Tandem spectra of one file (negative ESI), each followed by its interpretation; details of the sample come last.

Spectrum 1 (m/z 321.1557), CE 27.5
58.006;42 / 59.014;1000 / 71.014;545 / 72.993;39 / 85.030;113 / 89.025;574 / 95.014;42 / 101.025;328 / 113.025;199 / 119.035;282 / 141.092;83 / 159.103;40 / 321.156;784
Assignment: Likely formula C14H26O8 ([M-H]-, ion C14H25O8-). (p = 0.99).
Peak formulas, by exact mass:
  321.156 = C14H25O8- precursor
  159.103 = C8H15O3-
  141.092 = C8H13O2-
  119.035 = C4H7O4-
  113.025 = C5H5O3-
  101.025 = C4H5O3-
  95.014 = C5H3O2-
  89.025 = C3H5O3-
  85.030 = C4H5O2-
  71.014 = C3H3O2-
  59.014 = C2H3O2-

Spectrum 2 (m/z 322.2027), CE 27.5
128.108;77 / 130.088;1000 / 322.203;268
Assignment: Likely formula C18H29NO4 ([M-H]-, ion C18H28NO4-). Likely class: Carboxylic acids and derivatives. (p = 0.98).
Peak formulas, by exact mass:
  322.203 = C18H28NO4- precursor
  130.088 = C6H12NO2-
  128.108 = C7H14NO-
Candidates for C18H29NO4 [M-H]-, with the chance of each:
  0.30 JA-L-Ile, CCC=CCC1C(=O)CCC1CC(=O)NC(C(=O)O)C(C)CC
  0.13 CCC=CCC1C(=O)CCC1CC(=O)NC(CC(C)C)C(=O)O
  0.57 other

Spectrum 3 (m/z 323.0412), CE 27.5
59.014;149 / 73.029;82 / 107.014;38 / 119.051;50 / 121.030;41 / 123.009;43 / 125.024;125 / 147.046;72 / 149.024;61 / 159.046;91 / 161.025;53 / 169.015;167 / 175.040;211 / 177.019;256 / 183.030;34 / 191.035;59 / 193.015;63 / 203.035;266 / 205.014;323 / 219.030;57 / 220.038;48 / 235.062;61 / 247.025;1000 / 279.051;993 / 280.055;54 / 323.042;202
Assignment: Likely formula C14H12O9 ([M-H]-, ion C14H11O9-). (p = 0.98).
Peak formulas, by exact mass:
  323.042 = C14H11O9- precursor
  279.051 = C13H11O7- loss of CO2
  247.025 = C12H7O6- loss of C2H4O3
  235.062 = C12H11O5- loss of C2O4
  219.030 = C11H7O5-
  203.035 = C11H7O4-
  193.015 = C9H5O5-
  191.035 = C10H7O4-
  177.019 = C9H5O4-
  175.040 = C10H7O3-
  169.015 = C7H5O5-
  161.025 = C9H5O3-
  159.046 = C10H7O2-
  149.024 = C8H5O3-
  147.046 = C9H7O2-
  125.024 = C6H5O3-
  121.030 = C7H5O2-
  119.051 = C8H7O-
  73.029 = C3H5O2-
  59.014 = C2H3O2-

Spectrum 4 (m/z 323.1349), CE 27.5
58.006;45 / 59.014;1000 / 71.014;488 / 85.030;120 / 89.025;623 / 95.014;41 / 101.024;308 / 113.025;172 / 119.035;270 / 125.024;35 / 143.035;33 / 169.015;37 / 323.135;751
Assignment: Ion formula C13H23O9-; adduct and structure open. (p = 1.00).
Peak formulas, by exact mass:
  323.135 = C13H23O9- precursor
  119.035 = C4H7O4-
  113.025 = C5H5O3-
  101.024 = C4H5O3-
  95.014 = C5H3O2-
  89.025 = C3H5O3-
  85.030 = C4H5O2-
  71.014 = C3H3O2-
  59.014 = C2H3O2-

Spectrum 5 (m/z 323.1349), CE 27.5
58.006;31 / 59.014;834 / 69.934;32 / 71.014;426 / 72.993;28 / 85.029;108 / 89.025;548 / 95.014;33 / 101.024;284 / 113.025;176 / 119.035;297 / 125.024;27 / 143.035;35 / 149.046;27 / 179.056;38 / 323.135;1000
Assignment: Ion formula C13H23O9-; adduct and structure open. (p = 1.00).
Peak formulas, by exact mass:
  323.135 = C13H23O9- precursor
  179.056 = C6H11O6-
  143.035 = C6H7O4-
  119.035 = C4H7O4-
  113.025 = C5H5O3-
  101.024 = C4H5O3-
  89.025 = C3H5O3-
  85.029 = C4H5O2-
  71.014 = C3H3O2-
  59.014 = C2H3O2-

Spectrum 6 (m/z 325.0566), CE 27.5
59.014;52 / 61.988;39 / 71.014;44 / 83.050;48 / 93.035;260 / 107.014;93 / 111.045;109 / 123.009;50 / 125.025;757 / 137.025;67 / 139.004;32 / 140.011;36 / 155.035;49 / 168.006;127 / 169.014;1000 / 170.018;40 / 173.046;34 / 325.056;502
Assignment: Likely formula C14H14O9 ([M-H]-, ion C14H13O9-). Likely class: Benzene and substituted derivatives. (p = 0.98).
Peak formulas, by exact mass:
  325.056 = C14H13O9- precursor
  169.014 = C7H5O5-
  168.006 = C7H4O5-•
  155.035 = C7H7O4-
  137.025 = C7H5O3-
  125.025 = C6H5O3-
  111.045 = C6H7O2-
  93.035 = C6H5O-
  83.050 = C5H7O-
  71.014 = C3H3O2-
  59.014 = C2H3O2-
Candidates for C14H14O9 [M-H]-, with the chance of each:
  0.21 5-Galloylshikimic acid, O=C(O)C1=CC(O)C(O)C(OC(=O)c2cc(O)c(O)c(O)c2)C1
  0.07 O=C(O)C1=CC(O)C(OC(=O)c2cc(O)c(O)c(O)c2)C(O)C1
  0.72 other

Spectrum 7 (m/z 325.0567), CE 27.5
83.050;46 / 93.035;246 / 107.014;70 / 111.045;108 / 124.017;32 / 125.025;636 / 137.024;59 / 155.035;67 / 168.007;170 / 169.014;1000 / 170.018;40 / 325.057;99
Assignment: Likely formula C14H14O9 ([M-H]-, ion C14H13O9-). Likely class: Benzene and substituted derivatives. (p = 0.99).
Peak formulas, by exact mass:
  325.057 = C14H13O9- precursor
  169.014 = C7H5O5-
  168.007 = C7H4O5-•
  155.035 = C7H7O4-
  137.024 = C7H5O3-
  125.025 = C6H5O3-
  111.045 = C6H7O2-
  93.035 = C6H5O-
  83.050 = C5H7O-
Candidates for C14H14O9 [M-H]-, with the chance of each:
  0.21 5-Galloylshikimic acid, O=C(O)C1=CC(O)C(O)C(OC(=O)c2cc(O)c(O)c(O)c2)C1
  0.07 O=C(O)C1=CC(O)C(OC(=O)c2cc(O)c(O)c(O)c2)C(O)C1
  0.72 other

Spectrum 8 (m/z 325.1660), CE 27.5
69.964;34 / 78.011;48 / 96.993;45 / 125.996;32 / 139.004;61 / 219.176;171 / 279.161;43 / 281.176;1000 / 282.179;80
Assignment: Likely formula C17H26O6 ([M-H]-, ion C17H25O6-). (p = 0.93).
Peak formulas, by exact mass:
  281.176 = C16H25O4- loss of CO2
  279.161 = C16H23O4- loss of CH2O2
  219.176 = C15H23O-
  96.993 = C4HO3-

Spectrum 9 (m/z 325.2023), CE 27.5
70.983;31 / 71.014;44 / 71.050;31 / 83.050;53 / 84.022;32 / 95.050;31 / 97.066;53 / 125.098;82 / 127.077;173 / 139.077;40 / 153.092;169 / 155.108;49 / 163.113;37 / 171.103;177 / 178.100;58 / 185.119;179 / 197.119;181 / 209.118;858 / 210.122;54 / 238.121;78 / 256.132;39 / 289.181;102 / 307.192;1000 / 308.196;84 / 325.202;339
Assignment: Likely formula C18H30O5 ([M-H]-, ion C18H29O5-). (p = 0.99).
Peak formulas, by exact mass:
  325.202 = C18H29O5- precursor
  307.192 = C18H27O4- loss of H2O
  289.181 = C18H25O3- loss of 2 H2O
  209.118 = C12H17O3-
  197.119 = C11H17O3-
  185.119 = C10H17O3-
  171.103 = C9H15O3-
  155.108 = C9H15O2-
  153.092 = C9H13O2-
  139.077 = C8H11O2-
  127.077 = C7H11O2-
  125.098 = C8H13O-
  97.066 = C6H9O-
  83.050 = C5H7O-
  71.014 = C3H3O2-

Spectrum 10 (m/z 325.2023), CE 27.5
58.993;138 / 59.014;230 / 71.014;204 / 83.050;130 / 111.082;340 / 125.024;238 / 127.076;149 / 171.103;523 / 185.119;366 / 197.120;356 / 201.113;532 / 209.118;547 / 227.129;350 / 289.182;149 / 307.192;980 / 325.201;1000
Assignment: Unknown.

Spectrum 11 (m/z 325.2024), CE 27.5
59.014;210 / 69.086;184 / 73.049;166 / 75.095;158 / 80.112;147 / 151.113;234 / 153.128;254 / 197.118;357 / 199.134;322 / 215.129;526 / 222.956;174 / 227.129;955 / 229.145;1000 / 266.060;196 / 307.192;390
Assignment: Likely formula C18H30O5 ([M-H]-, ion C18H29O5-). Likely class: Fatty Acyls. (p = 0.94).
Peak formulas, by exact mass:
  307.192 = C18H27O4- loss of H2O
  229.145 = C12H21O4- loss of C6H8O
  227.129 = C12H19O4- loss of C6H10O
  215.129 = C11H19O4-
  199.134 = C11H19O3-
  197.118 = C11H17O3-
  153.128 = C10H17O-
  151.113 = C10H15O-
  59.014 = C2H3O2-

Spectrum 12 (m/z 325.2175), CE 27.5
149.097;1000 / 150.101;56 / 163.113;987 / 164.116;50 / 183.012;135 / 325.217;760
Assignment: Likely formula C22H30O2 ([M-H]-, ion C22H29O2-). (p = 1.00).
Peak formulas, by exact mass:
  325.217 = C22H29O2- precursor
  163.113 = C11H15O-
  149.097 = C10H13O-
Candidates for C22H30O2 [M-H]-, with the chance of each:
  0.19 Cc1cc(Cc2cc(C)cc(C(C)(C)C)c2O)c(O)c(C(C)C)c1
  0.05 Cc1cc(Cc2cccc(C(C)(C)C)c2O)c(O)c(C(C)(C)C)c1
  0.04 Cc1cc(Cc2cc(C(C)(C)C)ccc2O)c(O)c(C(C)(C)C)c1
  0.03 Cc1cc(O)c(C(C)C)cc1Cc1cc(C(C)(C)C)c(O)cc1C
  0.03 Cc1cc(C(C)(C)C)cc(Cc2cc(C(C)(C)C)ccc2O)c1O (in silico)
  0.66 other

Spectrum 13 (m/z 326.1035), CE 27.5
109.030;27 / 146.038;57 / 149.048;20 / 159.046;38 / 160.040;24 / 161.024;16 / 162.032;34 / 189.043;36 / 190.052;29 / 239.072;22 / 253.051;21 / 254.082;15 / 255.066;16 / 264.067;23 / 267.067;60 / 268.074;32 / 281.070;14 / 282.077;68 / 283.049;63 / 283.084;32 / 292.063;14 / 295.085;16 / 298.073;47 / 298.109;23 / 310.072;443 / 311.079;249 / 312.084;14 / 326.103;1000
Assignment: Likely formula C18H17NO5 ([M-H]-, ion C18H16NO5-). (p = 1.00).
Peak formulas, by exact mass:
  326.103 = C18H16NO5- precursor
  310.072 = C17H12NO5- loss of CH4
  298.109 = C17H16NO4- loss of CO
  298.073 = C16H12NO5- loss of C2H4
  283.049 = C15H9NO5-•
  282.077 = C16H12NO4- loss of C2H4O
  267.067 = C16H11O4- loss of C2H5NO
  264.067 = C16H10NO3- loss of C2H6O2
  253.051 = C15H9O4- loss of C3H7NO
  239.072 = C15H11O3- loss of C3H5NO2
  190.052 = C10H8NO3-
  160.040 = C9H6NO2-
  159.046 = C10H7O2-
  146.038 = C9H6O2-•
  109.030 = C6H5O2-

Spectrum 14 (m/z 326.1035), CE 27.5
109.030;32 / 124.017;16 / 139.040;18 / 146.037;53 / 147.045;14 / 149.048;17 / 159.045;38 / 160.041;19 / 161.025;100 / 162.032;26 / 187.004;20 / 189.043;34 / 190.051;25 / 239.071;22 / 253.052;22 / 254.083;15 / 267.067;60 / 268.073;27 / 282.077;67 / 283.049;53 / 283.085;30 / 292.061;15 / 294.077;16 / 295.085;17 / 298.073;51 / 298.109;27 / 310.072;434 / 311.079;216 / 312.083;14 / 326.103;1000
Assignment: Likely formula C18H17NO5 ([M-H]-, ion C18H16NO5-). (p = 1.00).
Peak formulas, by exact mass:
  326.103 = C18H16NO5- precursor
  310.072 = C17H12NO5- loss of CH4
  298.109 = C17H16NO4- loss of CO
  298.073 = C16H12NO5- loss of C2H4
  283.049 = C15H9NO5-•
  282.077 = C16H12NO4- loss of C2H4O
  267.067 = C16H11O4- loss of C2H5NO
  253.052 = C15H9O4- loss of C3H7NO
  239.071 = C15H11O3- loss of C3H5NO2
  190.051 = C10H8NO3-
  161.025 = C9H5O3-
  160.041 = C9H6NO2-
  159.045 = C10H7O2-
  146.037 = C9H6O2-•
  139.040 = C7H7O3-
  109.030 = C6H5O2-

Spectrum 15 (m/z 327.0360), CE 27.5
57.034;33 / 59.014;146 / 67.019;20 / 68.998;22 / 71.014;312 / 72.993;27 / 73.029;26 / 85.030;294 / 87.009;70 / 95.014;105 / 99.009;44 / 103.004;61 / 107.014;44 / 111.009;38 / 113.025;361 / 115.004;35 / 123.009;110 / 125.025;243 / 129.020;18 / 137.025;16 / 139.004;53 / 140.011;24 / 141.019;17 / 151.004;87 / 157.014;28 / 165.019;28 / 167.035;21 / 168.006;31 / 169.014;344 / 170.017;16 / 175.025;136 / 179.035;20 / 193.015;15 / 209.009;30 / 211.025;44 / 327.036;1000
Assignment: Ion formula C13H11O10-; adduct and structure open. (p = 0.99).
Peak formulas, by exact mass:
  327.036 = C13H11O10- precursor
  211.025 = C9H7O6-
  209.009 = C9H5O6-
  193.015 = C9H5O5-
  179.035 = C9H7O4-
  175.025 = C6H7O6-
  169.014 = C7H5O5-
  167.035 = C8H7O4-
  165.019 = C8H5O4-
  157.014 = C6H5O5-
  141.019 = C6H5O4-
  137.025 = C7H5O3-
  129.020 = C5H5O4-
  125.025 = C6H5O3-
  115.004 = C4H3O4-
  113.025 = C5H5O3-
  111.009 = C5H3O3-
  103.004 = C3H3O4-
  99.009 = C4H3O3-
  95.014 = C5H3O2-
  87.009 = C3H3O3-
  85.030 = C4H5O2-
  73.029 = C3H5O2-
  72.993 = C2HO3-
  71.014 = C3H3O2-
  68.998 = C3HO2-
  67.019 = C4H3O-
  59.014 = C2H3O2-
  57.034 = C3H5O-

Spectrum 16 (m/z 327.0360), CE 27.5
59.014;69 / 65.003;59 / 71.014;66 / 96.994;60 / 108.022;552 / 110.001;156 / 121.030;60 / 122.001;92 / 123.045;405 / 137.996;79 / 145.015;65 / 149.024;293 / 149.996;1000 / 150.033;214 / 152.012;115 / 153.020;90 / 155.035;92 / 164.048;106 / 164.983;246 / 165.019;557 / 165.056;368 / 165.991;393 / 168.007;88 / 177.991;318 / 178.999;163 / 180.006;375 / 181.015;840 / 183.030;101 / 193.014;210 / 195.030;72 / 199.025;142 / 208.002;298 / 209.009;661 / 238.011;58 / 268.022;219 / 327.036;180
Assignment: Likely formula C13H12O10 ([M-H]-, ion C13H11O10-). (p = 0.73).
Peak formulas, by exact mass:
  327.036 = C13H11O10- precursor
  268.022 = C11H8O8-•
  209.009 = C9H5O6-
  199.025 = C8H7O6-
  195.030 = C9H7O5-
  193.014 = C9H5O5-
  183.030 = C8H7O5-
  181.015 = C8H5O5-
  165.056 = C9H9O3-
  165.019 = C8H5O4-
  164.048 = C9H8O3-•
  155.035 = C7H7O4-
  153.020 = C7H5O4-
  152.012 = C7H4O4-•
  150.033 = C8H6O3-•
  149.024 = C8H5O3-
  145.015 = C5H5O5-
  123.045 = C7H7O2-
  121.030 = C7H5O2-
  108.022 = C6H4O2-•
  96.994 = C4HO3-
  71.014 = C3H3O2-
  65.003 = C4HO-
  59.014 = C2H3O2-

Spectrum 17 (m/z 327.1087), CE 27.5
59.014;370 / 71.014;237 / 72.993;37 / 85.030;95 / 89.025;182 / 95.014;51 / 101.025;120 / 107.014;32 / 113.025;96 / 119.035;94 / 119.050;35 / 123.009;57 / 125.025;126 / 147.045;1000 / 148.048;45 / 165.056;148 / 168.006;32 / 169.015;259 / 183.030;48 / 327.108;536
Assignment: Likely formula C15H20O8 ([M-H]-, ion C15H19O8-). (p = 0.97).
Peak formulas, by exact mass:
  327.108 = C15H19O8- precursor
  183.030 = C8H7O5-
  169.015 = C7H5O5-
  165.056 = C9H9O3-
  147.045 = C9H7O2-
  125.025 = C6H5O3-
  119.035 = C4H7O4-
  113.025 = C5H5O3-
  101.025 = C4H5O3-
  95.014 = C5H3O2-
  89.025 = C3H5O3-
  85.030 = C4H5O2-
  71.014 = C3H3O2-
  59.014 = C2H3O2-
Candidates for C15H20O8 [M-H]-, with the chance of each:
  0.22 O=C(O)C(Cc1ccccc1)OC1OC(CO)C(O)C(O)C1O (in silico)
  0.78 other

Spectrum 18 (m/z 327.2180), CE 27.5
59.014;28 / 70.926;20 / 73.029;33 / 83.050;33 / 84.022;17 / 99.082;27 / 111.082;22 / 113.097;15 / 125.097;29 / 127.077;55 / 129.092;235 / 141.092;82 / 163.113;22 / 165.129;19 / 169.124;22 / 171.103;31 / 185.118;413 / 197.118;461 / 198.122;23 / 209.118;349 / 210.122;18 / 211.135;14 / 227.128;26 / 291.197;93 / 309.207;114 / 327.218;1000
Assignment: Likely formula C18H32O5 ([M-H]-, ion C18H31O5-). (p = 0.98).
Peak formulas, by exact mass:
  327.218 = C18H31O5- precursor
  309.207 = C18H29O4- loss of H2O
  291.197 = C18H27O3- loss of 2 H2O
  209.118 = C12H17O3-
  197.118 = C11H17O3-
  185.118 = C10H17O3-
  171.103 = C9H15O3-
  169.124 = C10H17O2-
  165.129 = C11H17O-
  163.113 = C11H15O-
  141.092 = C8H13O2-
  129.092 = C7H13O2-
  127.077 = C7H11O2-
  125.097 = C8H13O-
  111.082 = C7H11O-
  99.082 = C6H11O-
  83.050 = C5H7O-
  73.029 = C3H5O2-
  59.014 = C2H3O2-

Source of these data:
Species named by the depositors: Persicaria chinensis
Acquired on: Q Exactive
Dataset: Reference metabolome of Persicaria chinensis, several tissues, redundant spectra removed
